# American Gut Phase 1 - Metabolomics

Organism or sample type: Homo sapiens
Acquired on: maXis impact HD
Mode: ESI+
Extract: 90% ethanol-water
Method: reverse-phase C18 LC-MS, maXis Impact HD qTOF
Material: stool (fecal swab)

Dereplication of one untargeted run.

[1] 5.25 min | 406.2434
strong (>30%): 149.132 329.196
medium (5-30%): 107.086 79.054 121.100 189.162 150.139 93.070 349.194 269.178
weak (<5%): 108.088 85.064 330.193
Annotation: C19H36NO8+; most likely C19H32O8 as [M+NH4]+. No structure assigned. Likely class: Carboxylic acids and derivatives.
Assigned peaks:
- m/z 79.054 C6H7+
- m/z 85.064 C5H9O+
- m/z 93.070 C7H9+
- m/z 107.086 C8H11+
- m/z 149.132 C11H17+
- m/z 189.162 C14H21+
- m/z 329.196 C17H29O6+

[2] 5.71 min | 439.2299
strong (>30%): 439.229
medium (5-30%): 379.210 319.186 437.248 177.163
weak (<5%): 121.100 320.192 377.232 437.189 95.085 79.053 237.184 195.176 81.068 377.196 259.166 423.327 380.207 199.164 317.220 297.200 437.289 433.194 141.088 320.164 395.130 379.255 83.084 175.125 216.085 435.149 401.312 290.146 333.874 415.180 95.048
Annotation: C21H36NaO8+; most likely C21H36O8 as [M+Na]+. No structure assigned. Likely class: Carboxylic acids and derivatives.
Assigned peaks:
- m/z 79.053 C6H7+
- m/z 95.048 C6H7O+
- m/z 95.085 C7H11+
- m/z 141.088 C6H14NaO2+
- m/z 177.163 C13H21+
- m/z 237.184 C15H25O2+
- m/z 259.166 C15H24NaO2+
- m/z 319.186 C17H28NaO4+
- m/z 439.229 C21H36NaO8+ precursor

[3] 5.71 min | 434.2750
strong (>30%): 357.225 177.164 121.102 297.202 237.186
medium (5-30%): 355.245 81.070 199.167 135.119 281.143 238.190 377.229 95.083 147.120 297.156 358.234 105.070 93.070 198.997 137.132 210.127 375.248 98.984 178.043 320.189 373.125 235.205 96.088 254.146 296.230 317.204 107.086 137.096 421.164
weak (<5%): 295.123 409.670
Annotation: C21H40NO8+; most likely C21H36O8 as [M+NH4]+. No structure assigned. Likely class: Carboxylic acids and derivatives.
Assigned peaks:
- m/z 81.070 C6H9+
- m/z 93.070 C7H9+
- m/z 105.070 C8H9+
- m/z 121.102 C9H13+
- m/z 137.096 C9H13O+
- m/z 137.132 C10H17+
- m/z 177.164 C13H21+
- m/z 210.127 C15H16N+
- m/z 235.205 C16H27O+
- m/z 237.186 C15H25O2+
- m/z 355.245 C20H35O5+
- m/z 357.225 C19H33O6+
Candidates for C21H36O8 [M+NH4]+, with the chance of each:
- [7-acetyloxy-4,4-bis(3-acetyloxypropyl)heptyl] acetate, CC(=O)OCCCC(CCCOC(C)=O)(CCCOC(C)=O)CCCOC(C)=O (7%)
- [(2S,3S,4R)-2,3,4-triacetyloxytridecyl] acetate, CCCCCCCCCC(OC(C)=O)C(OC(C)=O)C(COC(C)=O)OC(C)=O (5%)
- not listed (88%)

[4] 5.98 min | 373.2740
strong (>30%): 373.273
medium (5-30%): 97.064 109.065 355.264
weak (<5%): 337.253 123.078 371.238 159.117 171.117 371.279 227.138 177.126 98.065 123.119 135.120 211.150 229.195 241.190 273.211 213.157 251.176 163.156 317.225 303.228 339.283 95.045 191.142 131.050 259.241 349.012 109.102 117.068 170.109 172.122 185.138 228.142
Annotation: Ion formula C24H37O3+; adduct and structure open. Likely class: Steroids and steroid derivatives.
Assigned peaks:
- m/z 97.064 C6H9O+
- m/z 109.065 C7H9O+
- m/z 159.117 C12H15+
- m/z 170.109 C13H14+•
- m/z 171.117 C13H15+
- m/z 191.142 C13H19O+
- m/z 229.195 C17H25+
- m/z 259.241 C19H31+
- m/z 337.253 C24H33O+
- m/z 355.264 C24H35O2+
- m/z 373.273 C24H37O3+ precursor

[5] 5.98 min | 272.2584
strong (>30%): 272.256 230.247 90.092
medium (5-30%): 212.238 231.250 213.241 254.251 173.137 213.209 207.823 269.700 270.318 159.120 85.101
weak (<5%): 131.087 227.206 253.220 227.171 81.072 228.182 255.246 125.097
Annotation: Ion formula C16H34NO2+; adduct and structure open.
Assigned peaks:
- m/z 85.101 C6H13+
- m/z 90.092 C4H12NO+
- m/z 125.097 C8H13O+
- m/z 212.238 C14H30N+
- m/z 230.247 C14H32NO+
- m/z 272.256 C16H34NO2+ precursor
Candidates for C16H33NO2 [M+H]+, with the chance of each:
- 2-(dimethylamino)ethyl dodecanoate, CCCCCCCCCCCC(=O)OCCN(C)C (5%)
- N-ethyl-N-(2-hydroxyethyl)dodecanamide, CCCCCCCCCCCC(=O)N(CC)CCO (4%)
- CCCCCCCCCCCC(=O)OCC(C)(C)N (in silico) (4%)
- N-(4-hydroxybutyl)dodecanamide, CCCCCCCCCCCC(=O)NCCCCO (3%)
- not listed (84%)

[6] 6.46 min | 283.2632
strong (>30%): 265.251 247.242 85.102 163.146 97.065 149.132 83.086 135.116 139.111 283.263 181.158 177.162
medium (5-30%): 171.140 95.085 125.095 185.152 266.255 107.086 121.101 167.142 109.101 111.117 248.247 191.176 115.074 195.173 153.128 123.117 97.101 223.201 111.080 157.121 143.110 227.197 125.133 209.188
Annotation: Ion formula C18H35O2+; adduct and structure open. Likely class: Fatty Acyls.
Assigned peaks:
- m/z 83.086 C6H11+
- m/z 85.102 C6H13+
- m/z 95.085 C7H11+
- m/z 97.065 C6H9O+
- m/z 97.101 C7H13+
- m/z 109.101 C8H13+
- m/z 111.080 C7H11O+
- m/z 111.117 C8H15+
- m/z 121.101 C9H13+
- m/z 123.117 C9H15+
- m/z 125.095 C8H13O+
- m/z 125.133 C9H17+
- m/z 135.116 C10H15+
- m/z 139.111 C9H15O+
- m/z 149.132 C11H17+
- m/z 153.128 C10H17O+
- m/z 157.121 C9H17O2+
- m/z 167.142 C11H19O+
- m/z 181.158 C12H21O+
- m/z 195.173 C13H23O+
- m/z 209.188 C14H25O+
- m/z 247.242 C18H31+
- m/z 265.251 C18H33O+
- m/z 283.263 C18H35O2+ precursor

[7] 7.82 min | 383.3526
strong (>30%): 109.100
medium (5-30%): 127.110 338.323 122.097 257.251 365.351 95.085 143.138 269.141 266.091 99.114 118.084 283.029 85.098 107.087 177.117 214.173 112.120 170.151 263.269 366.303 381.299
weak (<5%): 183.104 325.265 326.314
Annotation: Ion formula C24H47O3+; adduct and structure open.
Assigned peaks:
- m/z 95.085 C7H11+
- m/z 109.100 C8H13+

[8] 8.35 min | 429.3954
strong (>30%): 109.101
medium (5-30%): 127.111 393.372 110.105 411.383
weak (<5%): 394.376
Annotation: C26H53O4+; most likely C26H52O4 as [M+H]+. No structure assigned. Likely class: Fatty Acyls.
Assigned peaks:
- m/z 109.101 C8H13+
- m/z 127.111 C8H15O+
- m/z 393.372 C26H49O2+
- m/z 411.383 C26H51O3+

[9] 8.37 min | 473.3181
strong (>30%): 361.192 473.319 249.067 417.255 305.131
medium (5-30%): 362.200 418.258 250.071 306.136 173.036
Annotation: C29H46O3P+; most likely C29H45O3P as [M+H]+. No structure assigned. Likely class: Benzene and substituted derivatives.
Assigned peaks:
- m/z 173.036 C7H10O3P+
- m/z 249.067 C13H14O3P+
- m/z 305.131 C17H22O3P+
- m/z 361.192 C21H30O3P+
- m/z 362.200 C21H31O3P+•
- m/z 417.255 C25H38O3P+
- m/z 473.319 C29H46O3P+ precursor
Candidates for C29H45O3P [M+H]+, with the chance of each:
- CC(C)(C)c1ccc(OP(C)(=O)Oc2ccc(C(C)(C)C)cc2C(C)(C)C)c(C(C)(C)C)c1 (25%)
- bis(2,4-ditert-butylphenyl) methyl phosphite, COP(Oc1ccc(C(C)(C)C)cc1C(C)(C)C)Oc1ccc(C(C)(C)C)cc1C(C)(C)C (14%)
- Cc1cc(C(C)(C)C)c(OP(O)Oc2ccc(C(C)(C)C)cc2C(C)(C)C)c(C(C)(C)C)c1 (11%)
- not listed (50%)
